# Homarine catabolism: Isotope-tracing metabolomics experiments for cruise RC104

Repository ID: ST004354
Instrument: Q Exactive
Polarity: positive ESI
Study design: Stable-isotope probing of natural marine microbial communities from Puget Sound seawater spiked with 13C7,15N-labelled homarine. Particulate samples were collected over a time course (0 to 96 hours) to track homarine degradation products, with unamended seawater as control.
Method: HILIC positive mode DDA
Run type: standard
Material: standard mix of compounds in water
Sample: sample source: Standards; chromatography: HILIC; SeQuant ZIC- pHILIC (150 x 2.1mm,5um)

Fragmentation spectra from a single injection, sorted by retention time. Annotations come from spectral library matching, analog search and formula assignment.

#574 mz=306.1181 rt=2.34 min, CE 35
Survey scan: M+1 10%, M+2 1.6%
85.0290, 100 = C4H5O2+
102.0554, 8
103.0394, 69 = C4H7O3+
187.0602, 11 = C8H11O5+ (loss of C4H9NO3)
204.0867, 19 = C8H14NO5+ (loss of C4H6O3)
Identity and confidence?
Ion formula C12H20NO8+; adduct and structure open. Confidence 0.97.

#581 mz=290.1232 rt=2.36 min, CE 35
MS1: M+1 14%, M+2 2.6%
79.0549, 7 = C6H7+
85.0291, 44 = C4H5O2+
87.0447, 12 = C4H7O2+
103.0395, 8 = C4H7O3+ (loss of C8H13NO4)
107.0496, 11 = C7H7O+ (loss of C5H13NO6)
123.0444, 5 = C7H7O2+ (loss of C5H13NO5)
125.0600, 16 = C7H9O2+ (loss of C5H11NO5)
135.0443, 12 = C8H7O2+ (loss of C4H13NO5)
153.0548, 14 = C8H9O3+ (loss of C4H11NO4)
169.0497, 27 = C8H9O4+ (loss of C4H11NO3)
171.0653, 100 = C8H11O4+ (loss of C4H9NO3)
187.0602, 11 = C8H11O5+ (loss of C4H9NO2)
189.0759, 90 = C8H13O5+ (loss of C4H7NO2)
212.0922, 7 = C10H14NO4+ (loss of C2H6O3)
242.2478, 6
255.0861, 9
273.0969, 26 = C12H17O7+ (loss of NH3)
290.1237, 9 = C12H20NO7+ (precursor)
Which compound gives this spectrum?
Ion formula C12H20NO7+; adduct and structure open. Confidence 0.97.

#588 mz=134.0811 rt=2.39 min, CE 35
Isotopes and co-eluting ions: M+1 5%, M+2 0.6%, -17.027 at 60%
62.0870, 6
69.8892, 6
85.0291, 100 = C4H5O2+ (loss of CH7NO)
114.1426, 6
117.0550, 13 = C5H9O3+ (loss of NH3)
128.0014, 6
What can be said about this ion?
Ion formula C5H12NO3+; adduct and structure open. Confidence 1.00.

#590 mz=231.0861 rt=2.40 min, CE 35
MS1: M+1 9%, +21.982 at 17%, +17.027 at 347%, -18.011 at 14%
57.0343, 4 = C3H5O+ (loss of C7H10O5)
67.0550, 6 = C5H7+ (loss of C5H8O6)
71.0499, 15 = C4H7O+ (loss of C6H8O5)
85.0654, 34 = C5H9O+ (loss of C5H6O5)
95.0497, 9 = C6H7O+ (loss of C4H8O5)
101.0238, 14 = C4H5O3+ (loss of C6H10O3)
113.0600, 100 = C6H9O2+ (loss of C4H6O4)
131.0704, 5 = C6H11O3+ (loss of C4H4O3)
231.0864, 5 = C10H15O6+ (precursor)
Identity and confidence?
Ion formula C10H15O6+; adduct and structure open. Confidence 0.98.

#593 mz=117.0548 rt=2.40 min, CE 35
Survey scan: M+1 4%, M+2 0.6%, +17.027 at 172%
57.0343, 10 = C3H5O+ (loss of C2H4O2)
85.0290, 100 = C4H5O2+ (loss of CH4O)
Best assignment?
Ion formula C5H9O3+; adduct and structure open. Confidence 1.00.
Chance of each structure for C5H8O3 [M+H]+: Methyl acetoacetate, COC(=O)CC(C)=O (0.21) | other (0.79)

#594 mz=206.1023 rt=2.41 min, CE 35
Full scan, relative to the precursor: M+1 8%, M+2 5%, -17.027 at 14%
76.0764, 9 = C3H10NO+ (loss of C5H6O4)
85.0291, 18 = C4H5O2+ (loss of C4H11NO3)
87.0447, 100 = C4H7O2+ (loss of C4H9NO3)
103.0394, 9 = C4H7O3+ (loss of C4H9NO2)
Identity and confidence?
Ion formula C8H16NO5+; adduct and structure open. Confidence 0.99.

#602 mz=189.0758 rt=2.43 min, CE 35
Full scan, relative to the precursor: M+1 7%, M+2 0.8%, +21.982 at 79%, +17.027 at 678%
85.0291, 27 = C4H5O2+ (loss of C4H8O3)
87.0447, 100 = C4H7O2+ (loss of C4H6O3)
98.0969, 6
115.1233, 8
Best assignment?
Ion formula C8H13O5+; adduct and structure open. Confidence 0.94.
Chance of each structure for C8H12O5 [M+H]+: 4-(3-oxobutanoyloxy)butanoic acid, CC(=O)CC(=O)OCCCC(=O)O (in silico) (0.07) | 2-acetyloxyethyl 3-oxobutanoate, CC(=O)CC(=O)OCCOC(C)=O (0.04) | other (0.89)

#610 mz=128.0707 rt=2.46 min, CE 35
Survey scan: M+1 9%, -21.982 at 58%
62.9826, 12
82.0658, 9 = C5H8N+ (loss of CH2O2)
86.0606, 11 = C4H8NO+ (loss of C2H2O)
87.0446, 100 = C4H7O2+ (loss of C2H3N)
100.0761, 9 = C5H10NO+ (loss of CO)
110.9146, 7
111.0555, 8
111.0918, 9
128.0704, 24 = C6H10NO2+ (precursor)
Identity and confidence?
Ion formula C6H10NO2+; adduct and structure open. Confidence 1.00.

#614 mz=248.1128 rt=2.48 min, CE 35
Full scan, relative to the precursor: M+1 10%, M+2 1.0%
85.0654, 20 = C5H9O+ (loss of C5H9NO5)
95.0496, 6 = C6H7O+ (loss of C4H11NO5)
101.0239, 5 = C4H5O3+ (loss of C6H13NO3)
107.9672, 9
113.0600, 100 = C6H9O2+ (loss of C4H9NO4)
128.9539, 14
129.0550, 4 = C6H9O3+ (loss of C4H9NO3)
131.0704, 5 = C6H11O3+ (loss of C4H7NO3)
189.1641, 4
231.0862, 52 = C10H15O6+ (loss of NH3)
Annotation?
C10H18NO6+; most likely C10H14O6 as [M+NH4]+. No structure assigned. Confidence 0.99.

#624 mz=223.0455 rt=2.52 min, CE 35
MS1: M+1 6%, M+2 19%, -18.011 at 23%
79.0548, 7 = C6H7+ (loss of C2H8O3S2)
81.0704, 11 = C6H9+ (loss of C2H6O3S2)
86.0607, 10
93.0704, 15 = C7H9+ (loss of CH6O3S2)
95.0860, 9 = C7H11+ (loss of CH4O3S2)
101.0424, 64 = C5H9S+ (loss of C3H6O3S)
104.9831, 11 = C3H5S2+ (loss of C5H10O3)
121.0648, 9 = C8H9O+ (loss of H6O2S2)
123.0807, 5 = C8H11O+ (loss of H4O2S2)
125.0422, 14 = C7H9S+ (loss of CH6O3S)
127.0574, 6 = C7H11S+ (loss of CH4O3S)
149.0231, 9
159.0299, 14 = C7H11S2+ (loss of CH2O2 + H2O)
177.0403, 100 = C7H13OS2+ (loss of CH2O2)
187.0245, 15 = C8H11OS2+ (loss of 2 H2O)
205.0354, 61 = C8H13O2S2+ (loss of H2O)
205.1897, 20
223.0456, 19 = C8H15O3S2+ (precursor)
Best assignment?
C8H15O3S2+; most likely C8H14O3S2 as [M+H]+. No structure assigned. Confidence 0.96.
Chance of each structure for C8H14O3S2 [M+H]+: O=C(O)C(O)CCCC1CCSS1 (in silico) (0.16) | 5-(1-oxodithiolan-3-yl)pentanoic acid, O=C(O)CCCCC1CC[S+]([O-])S1 (0.07) | 2-(dithiolan-4-yl)-2-hydroxypentanoic acid, CCCC(O)(C(=O)O)C1CSSC1 (0.03) | 5-(2-oxodithiolan-3-yl)pentanoic acid, O=C(O)CCCCC1CCS[S+]1[O-] (0.03) | 5-(5-hydroxydithiolan-3-yl)pentanoic acid, O=C(O)CCCCC1CC(O)SS1 (0.03) | other (0.68)

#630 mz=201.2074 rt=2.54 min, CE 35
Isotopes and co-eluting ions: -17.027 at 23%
52.9444, 10
58.0659, 100 = C3H8N+ (loss of C7H17N3)
72.0815, 14 = C4H10N+ (loss of C6H15N3)
84.0814, 29 = C5H10N+ (loss of C5H15N3)
85.0290, 22
85.0654, 14
98.0968, 15 = C6H12N+ (loss of C4H13N3)
99.0443, 12
101.0401, 10
101.0957, 10
115.1232, 14 = C6H15N2+ (loss of C4H10N2)
132.0329, 18
167.1545, 21
178.0202, 24
184.1808, 65 = C10H22N3+ (loss of NH3)
201.2073, 25 = C10H25N4+ (precursor)
Which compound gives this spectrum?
C10H25N4+; most likely C10H24N4 as [M+H]+. No structure assigned. Class: Organonitrogen compounds. Confidence 0.94.
Chance of each structure for C10H24N4 [M+H]+: Cyclam, C1CNCCNCCCNCCNC1 (0.29) | 3-[4-(3-aminopropyl)piperazin-1-yl]propan-1-amine, NCCCN1CCN(CCCN)CC1 (0.12) | other (0.59)

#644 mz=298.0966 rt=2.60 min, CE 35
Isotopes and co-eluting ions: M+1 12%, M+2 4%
61.0114, 7 = C2H5S+
136.0619, 100 = C5H6N5+ protonated adenine
298.0967, 15 = C11H16N5O3S+ (precursor)
What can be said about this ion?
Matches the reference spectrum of 5'-methylthioadenosine. Formula C11H15N5O3S, ion [M+H]+, structure CSCC1OC(n2cnc3c(N)ncnc32)C(O)C1O.

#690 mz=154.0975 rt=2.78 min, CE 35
58.0659, 20 = C3H8N+ (loss of C4H4N2O)
59.0737, 28
63.9649, 2
73.0193, 2
81.0453, 49 = C4H5N2+ (loss of C3H7NO)
94.0656, 2 = C6H8N+ (loss of CH4N2O)
109.0651, 7
111.0920, 3 = C6H11N2+ (loss of HNCO)
126.0915, 3
136.0867, 16 = C7H10N3+ (loss of H2O)
137.1076, 3
154.0975, 100 = C7H12N3O+ (precursor)
What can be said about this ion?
Ion formula C7H12N3O+; adduct and structure open. Confidence 0.94.

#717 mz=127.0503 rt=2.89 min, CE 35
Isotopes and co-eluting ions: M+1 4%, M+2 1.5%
82.0294, 1 = C4H4NO+ (loss of CH3NO)
84.0450, 6 = C4H6NO+ (loss of HNCO)
85.0515, 4
109.0401, 7 = C5H5N2O+ (loss of H2O)
110.0241, 27 = C5H4NO2+ (loss of NH3)
127.0504, 100 = C5H7N2O2+ (precursor)
What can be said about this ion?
[M+H]+ of Thymine (C5H6N2O2); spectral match. Cc1c[nH]c(=O)[nH]c1=O

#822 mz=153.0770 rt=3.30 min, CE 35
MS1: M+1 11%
95.0245, 11 = C4H3N2O+ (loss of C2H6N2)
136.0507, 28 = C6H6N3O+ (loss of NH3)
153.0772, 100 = C6H9N4O+ (precursor)
What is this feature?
Ion formula C6H9N4O+; adduct and structure open. Confidence 0.99.
Chance of each structure for C6H8N4O [M+H]+: 4-amino-2-methylpyrimidine-5-carboxamide, Cc1ncc(C(N)=O)c(N)n1 (0.38) | 2-methyl-6-oxo-1H-pyrimidine-5-carboximidamide, Cc1ncc(C(=N)N)c(=O)[nH]1 (0.03) | other (0.59)

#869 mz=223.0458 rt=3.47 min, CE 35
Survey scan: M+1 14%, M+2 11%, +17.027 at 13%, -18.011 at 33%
67.0550, 5 = C5H7+ (loss of C3H8O3S2)
79.0549, 11 = C6H7+ (loss of C2H8O3S2)
81.0706, 10 = C6H9+ (loss of C2H6O3S2)
91.0548, 6 = C7H7+ (loss of CH8O3S2)
93.0704, 17 = C7H9+ (loss of CH6O3S2)
95.0861, 16 = C7H11+ (loss of CH4O3S2)
101.0424, 72 = C5H9S+ (loss of C3H6O3S)
104.9834, 10 = C3H5S2+ (loss of C5H10O3)
121.0653, 7 = C8H9O+ (loss of H6O2S2)
125.0423, 18 = C7H9S+ (loss of CH6O3S)
149.0237, 9
153.0370, 7 = C8H9OS+ (loss of H6O2S)
159.0298, 16 = C7H11S2+ (loss of CH2O2 + H2O)
177.0404, 100 = C7H13OS2+ (loss of CH2O2)
187.0248, 19 = C8H11OS2+ (loss of 2 H2O)
205.0353, 64 = C8H13O2S2+ (loss of H2O)
217.0951, 24
223.0457, 16 = C8H15O3S2+ (precursor)
Identity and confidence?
C8H15O3S2+; most likely C8H14O3S2 as [M+H]+. No structure assigned. Confidence 0.96.
Chance of each structure for C8H14O3S2 [M+H]+: O=C(O)C(O)CCCC1CCSS1 (in silico) (0.16) | 5-(1-oxodithiolan-3-yl)pentanoic acid, O=C(O)CCCCC1CC[S+]([O-])S1 (0.07) | 2-(dithiolan-4-yl)-2-hydroxypentanoic acid, CCCC(O)(C(=O)O)C1CSSC1 (0.03) | 5-(2-oxodithiolan-3-yl)pentanoic acid, O=C(O)CCCCC1CCS[S+]1[O-] (0.03) | 5-(5-hydroxydithiolan-3-yl)pentanoic acid, O=C(O)CCCCC1CC(O)SS1 (0.03) | other (0.68)

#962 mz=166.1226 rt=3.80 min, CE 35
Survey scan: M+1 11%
121.0651, 100 = C8H9O+ (loss of C2H7N)
166.1228, 33 = C10H16NO+ (precursor)
Identity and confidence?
Ion formula C10H16NO+; adduct and structure open. Confidence 1.00.

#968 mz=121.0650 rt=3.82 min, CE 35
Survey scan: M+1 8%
77.0392, 1 = C6H5+ (loss of C2H4O)
91.0548, 19 = C7H7+ (loss of CH2O)
93.0704, 33 = C7H9+ (loss of CO)
95.0497, 10 = C6H7O+ (loss of C2H2)
103.0547, 29 = C8H7+ (loss of H2O)
105.0451, 4
121.0651, 100 = C8H9O+ (precursor)
Which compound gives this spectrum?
Ion formula C8H9O+; adduct and structure open. Confidence 1.00.

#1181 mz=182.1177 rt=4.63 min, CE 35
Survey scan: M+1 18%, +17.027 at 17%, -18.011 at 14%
121.0651, 100 = C8H9O+ (loss of C2H7NO)
135.9919, 5
139.1232, 4
182.1178, 44 = C10H16NO2+ (precursor)
What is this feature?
Ion formula C10H16NO2+; adduct and structure open. Confidence 1.00.

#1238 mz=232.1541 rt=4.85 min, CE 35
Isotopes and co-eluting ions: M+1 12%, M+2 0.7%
60.0816, 10 = C3H10N+ (loss of C8H12O4)
85.0291, 100 = C4H5O2+ (loss of C7H17NO2)
173.0810, 15 = C8H13O4+ (loss of C3H9N)
232.1544, 57 = C11H22NO4+ (precursor)
Annotation?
[M]+ of CAR 4:0, C11H22NO4; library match, given at the level the spectrum supports.

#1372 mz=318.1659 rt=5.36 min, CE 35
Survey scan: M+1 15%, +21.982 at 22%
58.0660, 100 = C3H8N+
62.9825, 6
84.0450, 9 = C4H6NO+
104.0710, 7 = C4H10NO2+
128.9537, 8
130.0500, 6 = C5H8NO3+ (loss of C8H16N2O3)
147.0027, 6
189.1237, 43 = C8H17N2O3+ (loss of C5H7NO3)
215.1027, 24 = C9H15N2O4+ (loss of C4H9NO2)
233.0396, 9
270.2791, 5
290.0902, 6
295.0964, 4
313.1064, 6
318.1672, 10 = C13H24N3O6+ (precursor)
What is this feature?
C13H24N3O6+; most likely C13H23N3O6 as [M+H]+. No structure assigned. Confidence 0.93.

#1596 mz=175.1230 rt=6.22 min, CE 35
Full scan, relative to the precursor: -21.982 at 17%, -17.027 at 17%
79.0149, 2
112.0766, 2
119.0855, 2 = C9H11+ (loss of C2H4N2)
133.1013, 2 = C10H13+ (loss of CH2N2)
146.0840, 2 = C9H10N2+•
154.1578, 2
160.0997, 3 = C10H12N2+•
175.1231, 100 = C11H15N2+ (precursor)
What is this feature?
Ion formula C11H15N2+; adduct and structure open. Confidence 0.99.

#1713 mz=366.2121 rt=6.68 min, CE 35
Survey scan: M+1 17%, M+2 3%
85.0291, 92 = C4H5O2+
87.0447, 73 = C4H7O2+
102.9699, 5
103.0393, 6 = C4H7O3+
115.0757, 44 = C6H11O2+
117.0547, 7 = C5H9O3+
131.0704, 100 = C6H11O3+
133.0861, 18 = C6H13O3+
217.1068, 22 = C10H17O5+ (loss of C6H15NO3)
219.1121, 4
246.7577, 5
262.1663, 8 = C12H24NO5+ (loss of C4H8O3)
Which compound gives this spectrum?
C16H32NO8+; most likely C16H28O8 as [M+NH4]+. No structure assigned. Confidence 0.83.

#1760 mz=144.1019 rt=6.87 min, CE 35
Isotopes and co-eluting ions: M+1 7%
58.0659, 3 = C3H8N+ (loss of C4H6O2)
84.0814, 4 = C5H10N+ (loss of C2H4O2)
121.9664, 1
144.1020, 100 = C7H14NO2+ (precursor)
Which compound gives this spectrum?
Ion formula C7H14NO2+; adduct and structure open. Confidence 0.99.

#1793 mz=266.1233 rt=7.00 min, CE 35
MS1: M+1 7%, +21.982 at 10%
70.9492, 5
72.0452, 38 = C3H6NO+ (loss of C7H14O6)
84.0449, 23 = C4H6NO+ (loss of C6H14O6)
96.0450, 23 = C5H6NO+ (loss of C5H14O6)
97.0289, 15 = C5H5O2+ (loss of C5H15NO5)
98.0606, 16 = C5H8NO+ (loss of C5H12O6)
126.0551, 49 = C6H8NO2+ (loss of C4H12O5)
126.9698, 5
144.0655, 80 = C6H10NO3+ (loss of C4H10O4)
147.0034, 9
180.9784, 6
198.9896, 13
214.1136, 53
214.1266, 30
216.0870, 19 = C9H14NO5+ (loss of CH6O2)
234.0971, 100 = C9H16NO6+ (loss of CH4O)
249.1962, 19
266.1242, 13 = C10H20NO7+ (precursor)
What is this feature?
C10H20NO7+; most likely C10H19NO7 as [M+H]+. No structure assigned. Confidence 0.96.
Chance of each structure for C10H19NO7 [M+H]+: COC1OC(CO)C(O)C(OC(C)C(=O)O)C1N (in silico) (0.17) | other (0.83)

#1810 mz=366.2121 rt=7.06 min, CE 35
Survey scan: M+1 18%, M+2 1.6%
83.0863, 6 = C6H11+
85.0290, 100 = C4H5O2+
87.0447, 70 = C4H7O2+
103.0393, 6 = C4H7O3+
105.0549, 16 = C4H9O3+
117.0549, 8 = C5H9O3+
131.0705, 99 = C6H11O3+
217.1071, 9 = C10H17O5+ (loss of C6H15NO3)
Best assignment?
C16H32NO8+; most likely C16H28O8 as [M+NH4]+. No structure assigned. Confidence 0.80.

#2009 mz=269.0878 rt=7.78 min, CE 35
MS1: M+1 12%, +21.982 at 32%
137.0458, 100 = C5H5N4O+ (loss of C5H8O4)
What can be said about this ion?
Ion formula C10H13N4O5+; adduct and structure open. Confidence 0.99.
Chance of each structure for C10H12N4O5 [M+H]+: Inosine, O=c1nc[nH]c2c1ncn2C1OC(CO)C(O)C1O (0.07) | Allopurinol riboside, OCC1OC(n2ncc3c(O)ncnc32)C(O)C1O (0.06) | other (0.87)

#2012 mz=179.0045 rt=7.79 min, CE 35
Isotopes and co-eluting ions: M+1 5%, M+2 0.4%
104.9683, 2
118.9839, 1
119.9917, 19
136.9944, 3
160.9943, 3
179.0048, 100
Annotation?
Neutral formula C5H11AsO2 ([M+H]+); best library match Arsenobetaine, SMILES C[As+](C)(C)CC(=O)[O-].

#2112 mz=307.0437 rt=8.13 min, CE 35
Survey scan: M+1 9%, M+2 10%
72.9537, 2
76.0492, 2
85.1140, 2
94.9445, 2
175.0019, 38 = C5H4KN4O+ (loss of C5H8O4)
239.9230, 2
247.2270, 2
262.9857, 2
307.0438, 100 = C10H12KN4O5+ (precursor)
What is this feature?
Ion formula C10H12KN4O5+; adduct and structure open. This ion alone may not settle the call. Confidence 0.98.
